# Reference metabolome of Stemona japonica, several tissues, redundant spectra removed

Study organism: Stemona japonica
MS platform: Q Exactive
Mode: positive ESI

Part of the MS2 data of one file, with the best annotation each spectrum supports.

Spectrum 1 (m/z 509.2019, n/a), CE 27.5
- mid: 69.034 [C4H5O+], 85.029 [C4H5O2+], 87.008 [C3H3O3+], 105.070 [C8H9+], 127.039 [C6H7O3+], 155.085 [C12H11+], 197.133 [C15H17+], 225.127 [C16H17O+]
- high: 91.055 [C7H7+], 243.138 [C16H19O2+]
-> Ion formula C25H33O11+; adduct and structure open. Estimated probability 0.98.

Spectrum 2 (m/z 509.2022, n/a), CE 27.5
- low: 69.034 [C4H5O+]
- mid: 85.029 [C4H5O2+], 105.070 [C8H9+], 127.039 [C6H7O3+], 141.070 [C11H9+], 155.085 [C12H11+]
- high: 91.055 [C7H7+], 197.133 [C15H17+], 225.127 [C16H17O+], 243.138 [C16H19O2+]
-> Ion formula C25H33O11+; adduct and structure open. Estimated probability 0.98.

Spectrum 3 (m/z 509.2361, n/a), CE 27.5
- low: 243.048 [C8H12NaO7+], 245.063 [C8H14NaO7+], 447.235 [C23H36NaO7+ (loss of CH2O3)]
- mid: 287.037 [C9H12NaO9+], 509.236 [precursor]
- high: 289.053 [C9H14NaO9+], 491.225 [C24H36NaO9+ (loss of H2O)]
-> Ion C24H38NaO10+, likely [M+Na]+ of C24H38O10; structure open. Estimated probability 0.97.
